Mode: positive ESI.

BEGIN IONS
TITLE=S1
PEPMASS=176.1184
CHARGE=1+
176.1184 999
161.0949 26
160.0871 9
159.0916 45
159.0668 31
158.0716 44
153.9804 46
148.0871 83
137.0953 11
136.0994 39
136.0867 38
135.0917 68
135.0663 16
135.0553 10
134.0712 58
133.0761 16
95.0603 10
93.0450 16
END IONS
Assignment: The ion is C10H14N3+. Observed at 11.8 min.
Peak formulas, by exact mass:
93.0450 C5H5N2+ loss of C5H9N
95.0603 C5H7N2+ loss of C5H7N
133.0761 C8H9N2+ loss of C2H5N
134.0712 C7H8N3+ loss of C3H6
135.0917 C8H11N2+ loss of C2H3N
136.0867 C7H10N3+ loss of C3H4
136.0994 C8H12N2+•
148.0871 C8H10N3+ loss of C2H4
159.0916 C10H11N2+ loss of NH3
160.0871 C9H10N3+ loss of CH4
161.0949 C9H11N3+•
176.1184 C10H14N3+ (precursor)

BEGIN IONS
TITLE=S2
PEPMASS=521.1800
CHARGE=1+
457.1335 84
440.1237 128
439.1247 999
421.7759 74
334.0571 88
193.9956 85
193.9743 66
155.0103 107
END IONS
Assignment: No annotation. Observed at 8.9 min.

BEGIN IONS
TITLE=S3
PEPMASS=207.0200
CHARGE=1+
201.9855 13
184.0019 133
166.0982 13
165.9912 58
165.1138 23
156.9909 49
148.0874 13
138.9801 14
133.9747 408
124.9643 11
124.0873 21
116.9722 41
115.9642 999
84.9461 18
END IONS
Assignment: No confident match or formula. Observed at 10.3 min.

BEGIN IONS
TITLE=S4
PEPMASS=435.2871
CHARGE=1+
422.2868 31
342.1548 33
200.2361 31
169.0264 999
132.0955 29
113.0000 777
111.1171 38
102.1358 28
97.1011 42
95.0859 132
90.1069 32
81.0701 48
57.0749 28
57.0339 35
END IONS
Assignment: Likely formula C22H43O6P ([M+H]+, ion C22H44O6P+). Observed at 9.2 min.
Peak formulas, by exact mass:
81.0701 C6H9+
95.0859 C7H11+
97.1011 C7H13+
113.0000 CH6O4P+
169.0264 C4H10O5P+
Chance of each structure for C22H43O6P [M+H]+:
CCCCCCCCC=CCCCCCCC=COCC(O)COP(=O)(O)OC (in silico), p=0.15
none of these, p=0.85

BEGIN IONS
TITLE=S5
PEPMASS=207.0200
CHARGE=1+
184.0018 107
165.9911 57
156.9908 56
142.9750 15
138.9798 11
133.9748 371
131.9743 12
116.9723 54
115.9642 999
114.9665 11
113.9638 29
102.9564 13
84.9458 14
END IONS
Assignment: No confident match or formula. Observed at 9.2 min.

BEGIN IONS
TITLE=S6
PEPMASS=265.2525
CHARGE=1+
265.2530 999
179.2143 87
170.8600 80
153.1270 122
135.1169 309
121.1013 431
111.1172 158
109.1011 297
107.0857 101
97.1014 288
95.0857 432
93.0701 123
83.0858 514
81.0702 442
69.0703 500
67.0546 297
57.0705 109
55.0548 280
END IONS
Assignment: The ion is C18H33O+. Class: Fatty Acyls. Observed at 9.3 min.
Peak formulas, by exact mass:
55.0548 C4H7+
57.0705 C4H9+
67.0546 C5H7+
69.0703 C5H9+
81.0702 C6H9+
83.0858 C6H11+
93.0701 C7H9+
95.0857 C7H11+
97.1014 C7H13+
107.0857 C8H11+
109.1011 C8H13+
111.1172 C8H15+
121.1013 C9H13+
135.1169 C10H15+
153.1270 C10H17O+
265.2530 C18H33O+ (precursor)

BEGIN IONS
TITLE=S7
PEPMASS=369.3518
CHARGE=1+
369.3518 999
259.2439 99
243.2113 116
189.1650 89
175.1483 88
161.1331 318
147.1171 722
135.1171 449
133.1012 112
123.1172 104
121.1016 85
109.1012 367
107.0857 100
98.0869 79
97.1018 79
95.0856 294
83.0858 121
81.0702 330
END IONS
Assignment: The ion is C27H45+. Class: Steroids and steroid derivatives. Observed at 10.1 min.
Peak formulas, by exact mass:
81.0702 C6H9+
83.0858 C6H11+
95.0856 C7H11+
97.1018 C7H13+
107.0857 C8H11+
109.1012 C8H13+
121.1016 C9H13+
123.1172 C9H15+
133.1012 C10H13+
135.1171 C10H15+
147.1171 C11H15+
161.1331 C12H17+
175.1483 C13H19+
189.1650 C14H21+
243.2113 C18H27+
369.3518 C27H45+ (precursor)

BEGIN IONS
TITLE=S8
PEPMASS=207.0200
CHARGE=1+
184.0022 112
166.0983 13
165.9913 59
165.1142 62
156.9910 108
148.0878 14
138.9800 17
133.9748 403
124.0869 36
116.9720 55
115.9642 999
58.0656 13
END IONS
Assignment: Not annotated. Observed at 11.7 min.

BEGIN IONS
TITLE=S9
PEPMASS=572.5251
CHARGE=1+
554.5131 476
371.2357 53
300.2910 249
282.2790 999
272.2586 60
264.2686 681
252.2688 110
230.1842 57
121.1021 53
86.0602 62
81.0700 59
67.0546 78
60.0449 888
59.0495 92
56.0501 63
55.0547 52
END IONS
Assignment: Likely formula C34H69NO5 ([M+H]+, ion C34H70NO5+). Class: Sphingolipids. Observed at 9.2 min.
Peak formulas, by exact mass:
55.0547 C4H7+
56.0501 C3H6N+
59.0495 C3H7O+
60.0449 C2H6NO+
67.0546 C5H7+
81.0700 C6H9+
86.0602 C4H8NO+
121.1021 C9H13+
252.2688 C17H34N+
264.2686 C18H34N+
272.2586 C16H34NO2+
282.2790 C18H36NO+
300.2910 C18H38NO2+
554.5131 C34H68NO4+ loss of H2O

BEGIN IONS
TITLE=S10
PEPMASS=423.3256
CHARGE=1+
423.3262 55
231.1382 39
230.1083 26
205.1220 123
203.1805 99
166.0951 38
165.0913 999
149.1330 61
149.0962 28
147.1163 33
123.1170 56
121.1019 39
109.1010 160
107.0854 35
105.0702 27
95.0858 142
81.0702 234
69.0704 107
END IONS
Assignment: The ion is C29H43O2+. Class: Prenol lipids. Observed at 9.3 min.
Peak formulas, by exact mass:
69.0704 C5H9+
81.0702 C6H9+
95.0858 C7H11+
109.1010 C8H13+
123.1170 C9H15+
149.1330 C11H17+
165.0913 C10H13O2+
203.1805 C15H23+
205.1220 C13H17O2+
423.3262 C29H43O2+ (precursor)
Chance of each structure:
CC(C)=CCCC(C)=CC=CC(C)=CCCC1(C)CCc2c(C)c(O)c(C)c(C)c2O1 as [M+H]+, p=0.22
Vatiquinone, CC(C)=CCCC(C)=CCCC(C)=CCCC(C)(O)CCC1=C(C)C(=O)C(C)=C(C)C1=O as [M+H-H2O]+, p=0.21
none of these, p=0.57

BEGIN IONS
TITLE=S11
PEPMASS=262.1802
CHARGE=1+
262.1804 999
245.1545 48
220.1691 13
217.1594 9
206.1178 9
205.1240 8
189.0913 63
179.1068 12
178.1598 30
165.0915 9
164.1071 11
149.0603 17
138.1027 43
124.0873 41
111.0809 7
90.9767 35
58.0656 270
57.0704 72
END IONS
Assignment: The ion is C16H24NO2+. Observed at 11.8 min.
Peak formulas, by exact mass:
57.0704 C4H9+
58.0656 C3H8N+
149.0603 C9H9O2+
164.1071 C10H14NO+ loss of C6H10O
178.1598 C12H20N+ loss of C4H4O2
179.1068 C11H15O2+ loss of C5H9N
189.0913 C12H13O2+ loss of C4H11N
220.1691 C14H22NO+ loss of C2H2O
245.1545 C16H21O2+ loss of NH3
262.1804 C16H24NO2+ (precursor)

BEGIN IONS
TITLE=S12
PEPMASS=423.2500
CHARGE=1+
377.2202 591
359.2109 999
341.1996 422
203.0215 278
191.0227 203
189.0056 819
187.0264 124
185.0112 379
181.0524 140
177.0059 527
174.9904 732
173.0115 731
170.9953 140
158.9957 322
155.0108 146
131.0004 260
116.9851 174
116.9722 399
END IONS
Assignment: No confident match or formula. Observed at 8.8 min.

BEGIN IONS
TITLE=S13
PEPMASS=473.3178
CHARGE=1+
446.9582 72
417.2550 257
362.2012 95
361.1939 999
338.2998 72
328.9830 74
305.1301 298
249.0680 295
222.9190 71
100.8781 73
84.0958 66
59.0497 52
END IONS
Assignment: Likely formula C29H45O3P ([M+H]+, ion C29H46O3P+). Class: Benzene and substituted derivatives. Observed at 9.1 min.
Peak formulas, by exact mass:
249.0680 C13H14O3P+
305.1301 C17H22O3P+
361.1939 C21H30O3P+
417.2550 C25H38O3P+ loss of C4H8
Chance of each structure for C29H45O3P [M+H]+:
CC(C)(C)c1ccc(OP(C)(=O)Oc2ccc(C(C)(C)C)cc2C(C)(C)C)c(C(C)(C)C)c1, p=0.25
bis(2,4-ditert-butylphenyl) methyl phosphite, COP(Oc1ccc(C(C)(C)C)cc1C(C)(C)C)Oc1ccc(C(C)(C)C)cc1C(C)(C)C, p=0.14
Cc1cc(C(C)(C)C)c(OP(O)Oc2ccc(C(C)(C)C)cc2C(C)(C)C)c(C(C)(C)C)c1, p=0.11
none of these, p=0.50

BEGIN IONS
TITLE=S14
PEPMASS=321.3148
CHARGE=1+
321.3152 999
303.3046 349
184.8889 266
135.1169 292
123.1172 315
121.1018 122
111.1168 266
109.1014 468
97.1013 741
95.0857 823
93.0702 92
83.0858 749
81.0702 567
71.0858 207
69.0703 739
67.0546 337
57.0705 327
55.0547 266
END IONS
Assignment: The ion is C22H41O+. Class: Fatty Acyls. Observed at 9.0 min.
Peak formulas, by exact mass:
55.0547 C4H7+
57.0705 C4H9+
67.0546 C5H7+
69.0703 C5H9+
71.0858 C5H11+
81.0702 C6H9+
83.0858 C6H11+
93.0702 C7H9+
95.0857 C7H11+
97.1013 C7H13+
109.1014 C8H13+
111.1168 C8H15+
121.1018 C9H13+
123.1172 C9H15+
135.1169 C10H15+
303.3046 C22H39+ loss of H2O
321.3152 C22H41O+ (precursor)

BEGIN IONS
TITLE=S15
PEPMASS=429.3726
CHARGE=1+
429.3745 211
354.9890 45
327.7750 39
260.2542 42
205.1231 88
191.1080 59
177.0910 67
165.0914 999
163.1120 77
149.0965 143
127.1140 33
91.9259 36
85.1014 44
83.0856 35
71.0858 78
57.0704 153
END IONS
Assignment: The ion is C29H49O2+. Class: Prenol lipids. Observed at 9.7 min.
Peak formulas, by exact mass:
57.0704 C4H9+
71.0858 C5H11+
85.1014 C6H13+
149.0965 C10H13O+
163.1120 C11H15O+
165.0914 C10H13O2+
177.0910 C11H13O2+
205.1231 C13H17O2+
429.3745 C29H49O2+ (precursor)

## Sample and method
Sample origin: Mus musculus
MS platform: Q Exactive
Extract: methanol-water (1:1)
Method: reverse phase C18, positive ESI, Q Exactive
Project: ABX 3D Mouse Plates 1-16
